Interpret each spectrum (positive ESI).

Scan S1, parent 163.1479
69.070 13 C5H9+ (loss of C7H10)
79.054 11 C6H7+ (loss of C6H12)
81.070 37 C6H9+ (loss of C6H10)
93.070 41 C7H9+ (loss of C5H10)
95.085 25 C7H11+ (loss of C5H8)
100.024 14
107.085 85 C8H11+ (loss of C4H8)
113.964 37
121.101 32 C9H13+ (loss of C3H6)
131.974 16
135.117 18 C10H15+ (loss of C2H4)
139.982 11
140.972 10
163.148 100 C12H19+ precursor
Result: Ion formula C12H19+; adduct and structure open. Confidence 0.99. Retention 294 s.

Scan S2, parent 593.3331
116.848 4
180.102 77 C10H14NO2+
301.154 100 C17H21N2O3+
302.157 7
303.168 22
Result: Ion formula C33H45N4O6+; adduct and structure open. Likely class: Tetrapyrroles and derivatives. Confidence 1.00. Retention 284 s.

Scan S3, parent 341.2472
119.085 9 C9H11+
121.101 6 C9H13+
135.116 7 C10H15+
147.117 7 C11H15+
159.117 14 C12H15+
171.116 10 C13H15+
185.132 8 C14H17+
199.148 7 C15H19+
213.127 7 C15H17O+
213.164 13 C16H21+
231.138 7 C15H19O2+
281.226 13 C21H29+ (loss of C2H4O2)
323.237 8 C23H31O+ (loss of H2O)
341.247 100 C23H33O2+ precursor
Result: C23H33O2+; most likely C23H36O4 as [M+H-2H2O]+. No structure assigned. Likely class: Steroids and steroid derivatives. Confidence 0.84. Retention 274 s.
Structure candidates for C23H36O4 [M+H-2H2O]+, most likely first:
- CC(CC(=O)O)C1CCC2C3C=CC4CC(O)CCC4(C)C3CC(O)C12C (0.08)
- CC(CC(=O)O)C1C=CC2C3C(O)CC4CC(O)CCC4(C)C3CCC12C (in silico) (0.03)
- other (0.89)

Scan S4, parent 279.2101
67.054 5 C5H7+
81.070 13 C6H9+
93.070 9 C7H9+
95.086 20 C7H11+
109.101 8 C8H13+
171.116 8 C13H15+
183.116 5 C14H15+ (loss of C7H12)
195.116 8 C15H15+ (loss of C6H12)
197.132 4 C15H17+ (loss of C6H10)
209.132 21 C16H17+ (loss of C5H10)
223.148 67 C17H19+ (loss of C4H8)
224.151 5
237.163 11 C18H21+ (loss of C3H6)
279.210 100 C21H27+ precursor
Result: Ion formula C21H27+; adduct and structure open. This ion alone may not settle the call. Confidence 0.93. Retention 304 s.

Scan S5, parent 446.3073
75.026 100 C3H7S+
92.053 31 C3H10NS+
147.117 6 C11H15+
159.117 9 C12H15+
174.094 11 C8H16NOS+
199.147 8 C15H19+
209.131 7 C16H17+
213.163 11 C16H21+
225.164 6 C17H21+
227.179 6 C17H23+
231.174 7
337.252 13 C24H33O+
428.298 23 C27H42NOS+ (loss of H2O)
446.309 18 C27H44NO2S+ precursor
Result: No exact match. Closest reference: Met-bMCA, CSCCC(NC(=O)CCC(C)C1CCC2C3C(O)C(O)C4CC(O)CCC4(C)C3CCC12C)C(=O)O ([M+H-2H2O]+ 504.3142), shifted by -58.0055 (-C2H2O2). Ion formula C27H44NO2S+. The formula is firmer than the structure. Retention 276 s.

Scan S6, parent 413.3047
81.070 22 C6H9+
93.070 8 C7H9+
95.085 25 C7H11+
107.085 9 C8H11+
145.101 22 C11H13+
147.117 9 C11H15+
159.117 20 C12H15+
161.132 23 C12H17+
171.117 9 C13H15+
213.164 11 C16H21+
241.195 9 C18H25+
373.236 20
395.295 11 C27H39O2+ (loss of H2O)
413.305 100 C27H41O3+ precursor
Result: Ion formula C27H41O3+; adduct and structure open. Confidence 1.00. Retention 301 s.

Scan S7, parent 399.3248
81.070 33 C6H9+
107.085 51 C8H11+
109.101 50 C8H13+
119.085 25 C9H11+
133.101 36 C10H13+
145.101 38 C11H13+
147.117 32 C11H15+
159.117 53 C12H15+
161.132 31 C12H17+
213.164 25 C16H21+
273.221 27 C19H29O+
287.238 31
381.316 71 C27H41O+ (loss of H2O)
399.325 100 C27H43O2+ precursor
Result: Ion formula C27H43O2+; adduct and structure open. Likely class: Steroids and steroid derivatives. Confidence 1.00. Retention 272 s.

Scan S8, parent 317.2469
81.070 48 C6H9+
93.070 35 C7H9+
95.085 79 C7H11+
107.085 67 C8H11+
109.101 52 C8H13+
121.101 50 C9H13+
133.101 34 C10H13+
135.117 50 C10H15+
147.117 40 C11H15+
149.132 78 C11H17+
161.132 37 C12H17+
163.148 49 C12H19+
257.226 47 C19H29+ (loss of C2H4O2)
317.247 100 C21H33O2+ precursor
Result: Ion formula C21H33O2+; adduct and structure open. Confidence 1.00. Retention 292 s.

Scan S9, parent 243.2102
81.070 11 C6H9+
95.085 15 C7H11+
105.070 6 C8H9+
107.085 9 C8H11+
109.101 8 C8H13+
121.101 8 C9H13+
133.101 10 C10H13+
135.117 15 C10H15+
147.117 16 C11H15+ (loss of C7H12)
149.132 11 C11H17+ (loss of C7H10)
161.132 11 C12H17+ (loss of C6H10)
173.132 7 C13H17+ (loss of C5H10)
187.148 14 C14H19+ (loss of C4H8)
243.210 100 C18H27+ precursor
Result: Ion formula C18H27+; adduct and structure open. Confidence 1.00. Retention 307 s.

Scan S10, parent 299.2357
95.085 15 C7H11+
107.085 15 C8H11+
119.086 14 C9H11+
145.101 15 C11H13+
147.117 13 C11H15+
159.117 16 C12H15+
171.117 11 C13H15+
173.132 18 C13H17+
185.132 11 C14H17+
187.148 28 C14H19+
225.165 11 C17H21+ (loss of C4H10O)
271.205 35 C19H27O+ (loss of C2H4)
281.226 62 C21H29+ (loss of H2O)
299.236 100 C21H31O+ precursor
Result: Ion formula C21H31O+; adduct and structure open. Likely class: Steroids and steroid derivatives. Confidence 1.00. Retention 276 s.

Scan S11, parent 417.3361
81.070 17 C6H9+
95.086 23 C7H11+
107.085 28 C8H11+
109.101 22 C8H13+
119.085 18 C9H11+
135.116 20 C10H15+
145.101 29 C11H13+
147.117 23 C11H15+
159.117 30 C12H15+
199.148 17 C15H19+
381.315 45 C27H41O+ (loss of 2 H2O)
399.325 100 C27H43O2+ (loss of H2O)
400.327 22
417.337 40 C27H45O3+ precursor
Result: Ion formula C27H45O3+; adduct and structure open. Likely class: Steroids and steroid derivatives. Confidence 1.00. Retention 302 s.

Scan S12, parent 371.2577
107.086 15 C8H11+
145.101 13 C11H13+
147.117 13 C11H15+
159.117 13 C12H15+
197.132 14 C15H17+
199.148 14 C15H19+
213.163 18 C16H21+
227.143 13 C16H19O+
243.138 13 C16H19O2+
307.241 14 C23H31+ (loss of CH2O2 + H2O)
335.236 36 C24H31O+ (loss of 2 H2O)
353.247 96 C24H33O2+ (loss of H2O)
354.250 15
371.258 100 C24H35O3+ precursor
Result: Ion formula C24H35O3+; adduct and structure open. Likely class: Steroids and steroid derivatives. Confidence 1.00. Retention 279 s.

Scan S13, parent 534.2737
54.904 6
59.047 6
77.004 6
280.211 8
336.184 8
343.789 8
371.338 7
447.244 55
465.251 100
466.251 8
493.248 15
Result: No confident match or formula. Retention 281 s.

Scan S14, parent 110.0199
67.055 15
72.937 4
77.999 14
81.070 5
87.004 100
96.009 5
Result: No annotation. Retention 283 s.

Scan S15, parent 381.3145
81.070 17 C6H9+
83.086 12 C6H11+
95.086 20 C7H11+
105.070 15 C8H9+
107.085 22 C8H11+
109.101 22 C8H13+
121.101 12 C9H13+
145.101 21 C11H13+
147.117 13 C11H15+
149.133 12 C11H17+
159.117 19 C12H15+
213.163 13 C16H21+
255.211 12 C19H27+
381.315 100 C27H41O+ precursor
Result: Ion formula C27H41O+; adduct and structure open. Possibly formed in the source. Confidence 1.00. Retention 303 s.

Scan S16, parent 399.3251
81.070 26 C6H9+
95.086 18 C7H11+
107.085 35 C8H11+
109.101 37 C8H13+
119.086 19 C9H11+
145.101 32 C11H13+
147.117 25 C11H15+
159.117 34 C12H15+
161.132 23 C12H17+
173.133 21 C13H17+
213.164 21 C16H21+
357.242 17
381.315 62 C27H41O+ (loss of H2O)
399.325 100 C27H43O2+ precursor
Result: Ion formula C27H43O2+; adduct and structure open. Likely class: Steroids and steroid derivatives. Confidence 1.00. Retention 303 s.

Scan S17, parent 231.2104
67.054 11 C5H7+
81.070 29 C6H9+
93.070 14 C7H9+
95.085 44 C7H11+
107.085 19 C8H11+
109.101 36 C8H13+
121.101 36 C9H13+
123.117 27 C9H15+
135.117 36 C10H15+ (loss of C7H12)
147.117 14 C11H15+ (loss of C6H12)
149.132 21 C11H17+ (loss of C6H10)
161.132 15 C12H17+ (loss of C5H10)
175.148 22 C13H19+ (loss of C4H8)
231.210 100 C17H27+ precursor
Result: Ion formula C17H27+; adduct and structure open. Confidence 1.00. Retention 294 s.

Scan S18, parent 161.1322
67.055 2
69.070 3 C5H9+ (loss of C7H8)
79.054 3 C6H7+ (loss of C6H10)
81.070 11 C6H9+ (loss of C6H8)
91.054 14 C7H7+ (loss of C5H10)
93.070 7 C7H9+ (loss of C5H8)
105.070 48 C8H9+ (loss of C4H8)
106.073 2
107.086 2 C8H11+ (loss of C4H6)
119.086 50 C9H11+ (loss of C3H6)
119.957 4
133.101 29 C10H13+ (loss of C2H4)
137.968 2
161.132 100 C12H17+ precursor
Result: Ion formula C12H17+; adduct and structure open. Confidence 0.99. Retention 303 s.

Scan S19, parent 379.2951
67.054 15 C5H7+
72.081 48 C4H10N+
81.070 16 C6H9+
147.080 15 C10H11O+
163.076 12 C10H11O2+
175.076 12 C11H11O2+
227.180 8
245.189 14 C17H25O+
273.185 15
290.212 9 C18H28NO2+ (loss of C4H11NO)
344.258 41 C22H34NO2+ (loss of H2O + NH3)
361.285 100 C22H37N2O2+ (loss of H2O)
362.289 13
379.297 24 C22H39N2O3+ precursor
Result: C22H39N2O3+; most likely C22H38N2O3 as [M+H]+. No structure assigned. Confidence 0.89. Retention 277 s.

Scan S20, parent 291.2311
67.054 23 C5H7+
69.070 20 C5H9+
81.070 70 C6H9+
93.070 27 C7H9+
95.085 100 C7H11+
107.085 53 C8H11+
109.101 56 C8H13+
121.101 73 C9H13+
123.116 42 C9H15+
135.117 50 C10H15+
149.132 32 C11H17+
231.211 100 C17H27+ (loss of C2H4O2)
273.221 27 C19H29O+ (loss of H2O)
291.231 56 C19H31O2+ precursor
Result: Ion formula C19H31O2+; adduct and structure open. Confidence 0.99. Retention 293 s.
Structure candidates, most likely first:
- CC12CCC3C(CCC4CCCCC43C)C1CC(=O)OC2 as [M+H]+ (0.24)
- CC1(O)CCC2C(CCC3CCCCC32C)C1CCC(=O)O as [M+H-H2O]+ (0.03)
- other (0.73)

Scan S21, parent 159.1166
67.054 2 C5H7+ (loss of C7H8)
76.933 4
91.054 2 C7H7+ (loss of C5H8)
102.091 4
105.070 6 C8H9+ (loss of C4H6)
117.070 12 C9H9+ (loss of C3H6)
117.959 10
119.086 3 C9H11+ (loss of C3H4)
129.070 2 C10H9+ (loss of C2H6)
131.085 17 C10H11+ (loss of C2H4)
135.970 2
144.093 10 C11H12+•
157.101 2
159.117 100 C12H15+ precursor
Result: Ion formula C12H15+; adduct and structure open. Confidence 1.00. Retention 281 s.

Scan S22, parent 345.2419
81.070 50 C6H9+
93.070 40 C7H9+
95.085 58 C7H11+
105.070 41 C8H9+
107.085 57 C8H11+
121.101 59 C9H13+
133.102 46 C10H13+
135.117 100 C10H15+
147.116 44 C11H15+
149.132 60 C11H17+
159.117 55 C12H15+
253.194 41 C19H25+ (loss of C3H8O3)
327.232 64 C22H31O2+ (loss of H2O)
345.241 47 C22H33O3+ precursor
Result: Ion formula C22H33O3+; adduct and structure open. Confidence 1.00. Retention 281 s.
Structure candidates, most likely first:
- Dinorhyocholic acid, CC(C(=O)O)C1CCC2C3C(O)C(O)C4CC(O)CCC4(C)C3CCC12C as [M+H-2H2O]+ (0.17)
- CC1C(=O)OC2CC3C4CCC5CC6OC6CC5(C)C4CCC3(C)C21 as [M+H]+ (0.09)
- CC1C(=O)OC2CC3C4CCC5CC(O)C(O)CC5(C)C4CCC3(C)C21 as [M+H-H2O]+ (0.07)
- CC(C(=O)O)C1CCC2C3CC(=O)C45CC4CCC5(C)C3CCC12C as [M+H]+ (0.04)
- CC1C(=O)OC2CC3C4CCC5CC(=O)CCC5(C)C4CCC3(C)C21 as [M+H]+ (0.04)
- other (0.59)

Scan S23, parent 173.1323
90.903 12
105.070 3 C8H9+ (loss of C5H8)
117.070 7 C9H9+ (loss of C4H8)
119.085 3 C9H11+ (loss of C4H6)
122.019 2
131.085 37 C10H11+ (loss of C3H6)
131.930 12
132.089 2
144.092 3
145.101 23 C11H13+ (loss of C2H4)
149.940 29
150.014 4
158.109 7 C12H14+•
173.132 100 C13H17+ precursor
Result: Ion formula C13H17+; adduct and structure open. Possibly formed in the source. Confidence 0.99. Retention 304 s.

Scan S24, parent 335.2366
105.070 6 C8H9+
199.149 5 C15H19+
209.132 51 C16H17+
211.147 7 C16H19+
223.149 8 C17H19+
227.143 35 C16H19O+
235.148 16 C18H19+
241.159 6 C17H21O+ (loss of C7H10)
253.158 16 C18H21O+ (loss of C6H10)
261.164 5 C20H21+ (loss of C4H10O)
279.173 7 C20H23O+ (loss of C4H8)
317.226 50 C24H29+ (loss of H2O)
318.230 6
335.237 100 C24H31O+ precursor
Result: Ion formula probably C24H31O+. Possibly formed in the source. Confidence 0.85. Retention 278 s.

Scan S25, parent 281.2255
81.070 6 C6H9+
91.023 4
109.102 5 C8H13+
121.101 6 C9H13+
135.117 6 C10H15+
157.101 6 C12H13+
159.116 9 C12H15+
171.116 18 C13H15+
173.133 5 C13H17+
185.132 10 C14H17+ (loss of C7H12)
197.133 5 C15H17+ (loss of C6H12)
199.146 6
211.148 6 C16H19+ (loss of C5H10)
281.226 100 C21H29+ precursor
Result: Ion formula C21H29+; adduct and structure open. This ion alone may not settle the call. Confidence 0.93. Retention 295 s.

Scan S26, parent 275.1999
81.070 8 C6H9+
91.054 32 C7H7+
93.070 23 C7H9+
95.085 9 C7H11+
105.070 9 C8H9+
119.085 24 C9H11+
121.101 8 C9H13+
133.101 35 C10H13+
135.080 7 C9H11O+
135.116 8 C10H15+
145.101 8 C11H13+
147.117 22 C11H15+
257.189 8 C18H25O+ (loss of H2O)
275.200 100 C18H27O2+ precursor
Result: Ion formula C18H27O2+; adduct and structure open. Likely class: Fatty Acyls. Confidence 1.00. Retention 285 s.

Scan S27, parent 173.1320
81.070 3 C6H9+ (loss of C7H8)
91.054 3 C7H7+ (loss of C6H10)
93.070 3 C7H9+ (loss of C6H8)
105.070 3 C8H9+ (loss of C5H8)
117.070 8 C9H9+ (loss of C4H8)
119.085 4 C9H11+ (loss of C4H6)
131.085 25 C10H11+ (loss of C3H6)
143.085 1 C11H11+ (loss of C2H6)
144.093 1
145.101 21 C11H13+ (loss of C2H4)
149.940 1
150.014 3
158.109 10 C12H14+•
173.132 100 C13H17+ precursor
Result: Ion formula C13H17+; adduct and structure open. Confidence 1.00. Retention 272 s.

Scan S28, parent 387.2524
95.049 9 C6H7O+
95.085 16 C7H11+
109.101 8 C8H13+
119.086 9 C9H11+
135.117 12 C10H15+
145.101 9 C11H13+
147.116 10 C11H15+
175.111 14 C12H15O+
181.121 9
323.238 10
341.247 15 C23H33O2+ (loss of CH2O2)
351.231 14 C24H31O2+ (loss of 2 H2O)
369.242 41 C24H33O3+ (loss of H2O)
387.254 100 C24H35O4+ precursor
Result: Ion formula C24H35O4+; adduct and structure open. Likely class: Steroids and steroid derivatives. Confidence 0.99. Retention 291 s.

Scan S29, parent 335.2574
81.070 45 C6H9+
93.070 30 C7H9+
95.085 100 C7H11+
107.085 59 C8H11+
109.101 62 C8H13+
121.101 47 C9H13+
123.117 29 C9H15+
133.101 23 C10H13+
135.117 49 C10H15+
147.117 29 C11H15+
149.132 93 C11H17+
163.148 34 C12H19+
177.163 28 C13H21+
317.248 43 C21H33O2+ (loss of H2O)
Result: Ion formula C21H35O3+; adduct and structure open. Confidence 1.00. Retention 293 s.

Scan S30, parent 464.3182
75.026 100 C3H7S+
92.053 16 C3H10NS+
107.086 10 C8H11+
126.022 60 C2H8NO3S+
133.101 13 C10H13+
149.132 11 C11H17+
159.117 12 C12H15+
161.132 12 C12H17+
174.095 13 C8H16NOS+
175.148 10 C13H19+
201.164 13 C15H21+
215.180 15 C16H23+
321.954 9
446.307 16 C27H44NO2S+ (loss of H2O)
Result: Ion formula probably C27H46NO3S+. Confidence 0.69. Retention 277 s.
Structure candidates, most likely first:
- CSCCNC(=O)CCC(C)C1CCC2C3C(O)CC4CC(=O)CCC4(C)C3CCC12C as [M+H]+ (in silico) (0.11)
- CSCCNC(=O)CCC(C)C1CCC2C3C(O)C(O)C4CC(O)CCC4(C)C3CCC12C as [M+H-H2O]+ (0.04)
- other (0.85)

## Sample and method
Organism: Rattus
MS platform: Q Exactive
Preparation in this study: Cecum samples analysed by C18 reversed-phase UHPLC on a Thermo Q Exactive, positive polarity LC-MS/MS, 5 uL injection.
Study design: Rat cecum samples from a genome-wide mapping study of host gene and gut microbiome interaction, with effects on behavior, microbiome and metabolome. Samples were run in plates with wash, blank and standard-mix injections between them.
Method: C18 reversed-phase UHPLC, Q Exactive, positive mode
Material: cecum
Project: SEED - Rat Cecum
Accession: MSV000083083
